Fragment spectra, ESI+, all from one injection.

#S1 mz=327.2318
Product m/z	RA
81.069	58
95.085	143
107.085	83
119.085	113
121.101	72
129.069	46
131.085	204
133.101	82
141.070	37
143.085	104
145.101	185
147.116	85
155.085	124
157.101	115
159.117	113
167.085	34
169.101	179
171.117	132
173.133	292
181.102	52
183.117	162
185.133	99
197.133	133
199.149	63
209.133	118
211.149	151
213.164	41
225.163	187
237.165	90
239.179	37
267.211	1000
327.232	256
The ion is C22H31O2+. It comes off at 15.0 min.
Assigned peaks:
m/z 81.069 C6H9+
m/z 95.085 C7H11+
m/z 107.085 C8H11+
m/z 119.085 C9H11+
m/z 129.069 C10H9+
m/z 143.085 C11H11+
m/z 155.085 C12H11+
m/z 181.102 C14H13+
m/z 225.163 C17H21+
m/z 267.211 C20H27+ loss of C2H4O2
m/z 327.232 C22H31O2+ precursor

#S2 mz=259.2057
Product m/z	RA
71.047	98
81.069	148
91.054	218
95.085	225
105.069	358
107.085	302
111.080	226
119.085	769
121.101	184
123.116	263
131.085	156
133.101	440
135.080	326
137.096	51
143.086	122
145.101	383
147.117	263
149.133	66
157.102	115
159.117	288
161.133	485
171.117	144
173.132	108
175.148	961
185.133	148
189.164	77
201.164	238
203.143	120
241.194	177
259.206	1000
The ion is C18H27O+. Likely class: Prenol lipids. It comes off at 15.2 min.
Assigned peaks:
m/z 81.069 C6H9+
m/z 91.054 C7H7+
m/z 95.085 C7H11+
m/z 105.069 C8H9+
m/z 107.085 C8H11+
m/z 111.080 C7H11O+
m/z 119.085 C9H11+
m/z 123.116 C9H15+
m/z 135.080 C9H11O+
m/z 137.096 C9H13O+
m/z 143.086 C11H11+
m/z 161.133 C12H17+ loss of C6H10O
m/z 175.148 C13H19+ loss of C5H8O
m/z 201.164 C15H21+ loss of C3H6O
m/z 203.143 C14H19O+ loss of C4H8
m/z 241.194 C18H25+ loss of H2O
m/z 259.206 C18H27O+ precursor

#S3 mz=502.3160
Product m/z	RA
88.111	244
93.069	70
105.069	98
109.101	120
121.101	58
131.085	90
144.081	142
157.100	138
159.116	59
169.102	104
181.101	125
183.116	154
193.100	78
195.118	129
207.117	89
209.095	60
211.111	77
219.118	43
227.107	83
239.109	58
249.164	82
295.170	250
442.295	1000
The ion is C29H44NO6+. Likely class: Prenol lipids. It comes off at 15.0 min.
Assigned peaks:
m/z 88.111 C5H14N+
m/z 93.069 C7H9+
m/z 105.069 C8H9+
m/z 109.101 C8H13+
m/z 144.081 C10H10N+
m/z 181.101 C14H13+
m/z 193.100 C15H13+
m/z 207.117 C16H15+
m/z 209.095 C15H13O+
m/z 211.111 C15H15O+
m/z 227.107 C15H15O2+
m/z 249.164 C19H21+
m/z 295.170 C20H23O2+
m/z 442.295 C27H40NO4+ loss of C2H4O2

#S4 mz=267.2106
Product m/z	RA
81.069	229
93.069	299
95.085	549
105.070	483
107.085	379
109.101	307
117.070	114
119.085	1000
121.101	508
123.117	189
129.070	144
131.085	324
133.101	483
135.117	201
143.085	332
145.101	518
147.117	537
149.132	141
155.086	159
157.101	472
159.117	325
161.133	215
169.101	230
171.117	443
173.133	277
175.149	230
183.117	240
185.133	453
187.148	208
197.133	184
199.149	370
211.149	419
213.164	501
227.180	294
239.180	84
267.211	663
The ion is C20H27+. It comes off at 15.3 min.
Assigned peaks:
m/z 81.069 C6H9+
m/z 93.069 C7H9+
m/z 95.085 C7H11+
m/z 105.070 C8H9+
m/z 107.085 C8H11+
m/z 109.101 C8H13+
m/z 117.070 C9H9+
m/z 119.085 C9H11+
m/z 123.117 C9H15+
m/z 129.070 C10H9+
m/z 143.085 C11H11+
m/z 149.132 C11H17+
m/z 155.086 C12H11+
m/z 161.133 C12H17+
m/z 187.148 C14H19+ loss of C6H8
m/z 213.164 C16H21+ loss of C4H6
m/z 227.180 C17H23+ loss of C3H4
m/z 239.180 C18H23+ loss of C2H4
m/z 267.211 C20H27+ precursor

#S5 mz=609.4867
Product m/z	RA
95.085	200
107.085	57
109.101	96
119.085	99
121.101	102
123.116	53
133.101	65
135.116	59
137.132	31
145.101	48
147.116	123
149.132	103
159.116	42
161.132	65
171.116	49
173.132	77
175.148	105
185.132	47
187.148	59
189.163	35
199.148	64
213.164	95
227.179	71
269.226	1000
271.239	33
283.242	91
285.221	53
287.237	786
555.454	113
The ion is C40H65O4+. It comes off at 15.1 min.
Assigned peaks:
m/z 95.085 C7H11+
m/z 107.085 C8H11+
m/z 109.101 C8H13+
m/z 119.085 C9H11+
m/z 123.116 C9H15+
m/z 149.132 C11H17+
m/z 161.132 C12H17+
m/z 175.148 C13H19+
m/z 187.148 C14H19+
m/z 199.148 C15H19+
m/z 213.164 C16H21+
m/z 227.179 C17H23+
m/z 269.226 C20H29+
m/z 283.242 C21H31+
m/z 285.221 C20H29O+
m/z 287.237 C20H31O+
m/z 555.454 C40H59O+ loss of 3 H2O

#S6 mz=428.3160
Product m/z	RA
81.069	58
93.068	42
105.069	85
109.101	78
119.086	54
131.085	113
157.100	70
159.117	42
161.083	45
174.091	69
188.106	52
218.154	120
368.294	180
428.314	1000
The ion is C27H42NO3+. It comes off at 15.0 min.
Assigned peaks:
m/z 81.069 C6H9+
m/z 105.069 C8H9+
m/z 109.101 C8H13+
m/z 119.086 C9H11+
m/z 161.083 C10H11NO+•
m/z 174.091 C11H12NO+
m/z 188.106 C12H14NO+
m/z 218.154 C14H20NO+
m/z 368.294 C25H38NO+ loss of C2H4O2
m/z 428.314 C27H42NO3+ precursor
Structure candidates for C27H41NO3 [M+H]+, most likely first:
CC(=O)OC1CC2C3(C)CCCC(C)(C)C3CCC2(C)C2CCC3=C(CNC3=O)C12C (in silico) (0.12)
CC(=O)OCC1(C)CCCC2(C)C1CCC1(C)C3=C(C=CC12)CN(CCC(C)C)C3=O (in silico) (0.04)
none of these (0.84)

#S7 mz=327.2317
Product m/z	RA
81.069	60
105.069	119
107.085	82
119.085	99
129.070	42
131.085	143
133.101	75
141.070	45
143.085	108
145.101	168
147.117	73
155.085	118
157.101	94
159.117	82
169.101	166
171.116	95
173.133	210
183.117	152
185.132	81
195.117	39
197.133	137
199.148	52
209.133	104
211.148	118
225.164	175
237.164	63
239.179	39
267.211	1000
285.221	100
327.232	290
The ion is C22H31O2+. It comes off at 15.1 min.
Assigned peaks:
m/z 81.069 C6H9+
m/z 105.069 C8H9+
m/z 107.085 C8H11+
m/z 119.085 C9H11+
m/z 129.070 C10H9+
m/z 141.070 C11H9+
m/z 143.085 C11H11+
m/z 155.085 C12H11+
m/z 199.148 C15H19+
m/z 225.164 C17H21+
m/z 237.164 C18H21+ loss of C4H10O2
m/z 267.211 C20H27+ loss of C2H4O2
m/z 285.221 C20H29O+ loss of C2H2O
m/z 327.232 C22H31O2+ precursor

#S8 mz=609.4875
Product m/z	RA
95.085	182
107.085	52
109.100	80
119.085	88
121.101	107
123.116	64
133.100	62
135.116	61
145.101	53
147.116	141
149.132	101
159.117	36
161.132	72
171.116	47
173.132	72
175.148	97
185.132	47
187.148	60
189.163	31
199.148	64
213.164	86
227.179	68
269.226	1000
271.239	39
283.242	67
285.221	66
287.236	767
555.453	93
The ion is C40H65O4+. It comes off at 15.1 min.
Assigned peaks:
m/z 95.085 C7H11+
m/z 107.085 C8H11+
m/z 109.100 C8H13+
m/z 119.085 C9H11+
m/z 123.116 C9H15+
m/z 149.132 C11H17+
m/z 161.132 C12H17+
m/z 175.148 C13H19+
m/z 187.148 C14H19+
m/z 199.148 C15H19+
m/z 213.164 C16H21+
m/z 227.179 C17H23+
m/z 269.226 C20H29+
m/z 283.242 C21H31+
m/z 285.221 C20H29O+
m/z 287.236 C20H31O+
m/z 555.453 C40H59O+ loss of 3 H2O

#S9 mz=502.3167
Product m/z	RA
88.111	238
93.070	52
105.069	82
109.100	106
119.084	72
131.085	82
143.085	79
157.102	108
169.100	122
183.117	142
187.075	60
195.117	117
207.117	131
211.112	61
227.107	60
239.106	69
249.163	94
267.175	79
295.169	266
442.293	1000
The ion is C29H44NO6+. It comes off at 15.0 min.
Assigned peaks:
m/z 88.111 C5H14N+
m/z 93.070 C7H9+
m/z 105.069 C8H9+
m/z 109.100 C8H13+
m/z 143.085 C11H11+
m/z 187.075 C12H11O2+
m/z 195.117 C15H15+
m/z 207.117 C16H15+
m/z 211.112 C15H15O+
m/z 227.107 C15H15O2+
m/z 239.106 C16H15O2+
m/z 249.163 C19H21+
m/z 295.169 C20H23O2+
m/z 442.293 C27H40NO4+ loss of C2H4O2

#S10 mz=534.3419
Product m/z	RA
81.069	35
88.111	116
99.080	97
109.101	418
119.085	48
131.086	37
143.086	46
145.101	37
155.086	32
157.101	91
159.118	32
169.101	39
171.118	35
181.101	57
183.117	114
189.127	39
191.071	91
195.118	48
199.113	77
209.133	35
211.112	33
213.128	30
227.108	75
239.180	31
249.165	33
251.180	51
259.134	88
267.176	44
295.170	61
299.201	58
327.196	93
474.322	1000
The ion is C30H48NO7+. It comes off at 15.2 min.
Assigned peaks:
m/z 88.111 C5H14N+
m/z 99.080 C6H11O+
m/z 109.101 C8H13+
m/z 119.085 C9H11+
m/z 143.086 C11H11+
m/z 181.101 C14H13+
m/z 251.180 C19H23+
m/z 299.201 C20H27O2+
m/z 474.322 C28H44NO5+ loss of C2H4O2

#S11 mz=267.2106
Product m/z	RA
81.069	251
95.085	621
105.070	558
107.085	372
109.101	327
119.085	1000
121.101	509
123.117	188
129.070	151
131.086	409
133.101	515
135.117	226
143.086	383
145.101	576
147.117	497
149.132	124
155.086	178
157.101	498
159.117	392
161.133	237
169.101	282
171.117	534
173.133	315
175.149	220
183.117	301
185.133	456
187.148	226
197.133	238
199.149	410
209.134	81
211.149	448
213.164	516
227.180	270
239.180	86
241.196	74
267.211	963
The ion is C20H27+. It comes off at 15.3 min.
Assigned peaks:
m/z 81.069 C6H9+
m/z 95.085 C7H11+
m/z 105.070 C8H9+
m/z 107.085 C8H11+
m/z 109.101 C8H13+
m/z 119.085 C9H11+
m/z 123.117 C9H15+
m/z 129.070 C10H9+
m/z 143.086 C11H11+
m/z 149.132 C11H17+
m/z 155.086 C12H11+
m/z 161.133 C12H17+
m/z 175.149 C13H19+ loss of C7H8
m/z 187.148 C14H19+ loss of C6H8
m/z 227.180 C17H23+ loss of C3H4
m/z 267.211 C20H27+ precursor

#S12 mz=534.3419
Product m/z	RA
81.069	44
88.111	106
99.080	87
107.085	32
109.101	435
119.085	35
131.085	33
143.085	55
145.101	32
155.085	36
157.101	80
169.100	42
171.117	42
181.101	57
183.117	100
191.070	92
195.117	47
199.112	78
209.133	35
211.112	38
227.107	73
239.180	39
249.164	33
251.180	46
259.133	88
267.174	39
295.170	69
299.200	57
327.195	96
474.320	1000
The ion is C30H48NO7+. It comes off at 15.2 min.
Assigned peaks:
m/z 81.069 C6H9+
m/z 88.111 C5H14N+
m/z 99.080 C6H11O+
m/z 109.101 C8H13+
m/z 143.085 C11H11+
m/z 181.101 C14H13+
m/z 191.070 C11H11O3+
m/z 195.117 C15H15+
m/z 199.112 C14H15O+
m/z 259.133 C16H19O3+
m/z 299.200 C20H27O2+
m/z 327.195 C21H27O3+
m/z 474.320 C28H44NO5+ loss of C2H4O2

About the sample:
Species: Dictyota pulchella
Mass spectrometer: impact II
Preparation in this study: Organic extracts (MeOH; BuOH and EtOAc fractions of Dichothrix) analyzed by LC-MS/MS on a Bruker impact II.
Project: Sea Urchin Feeding studies
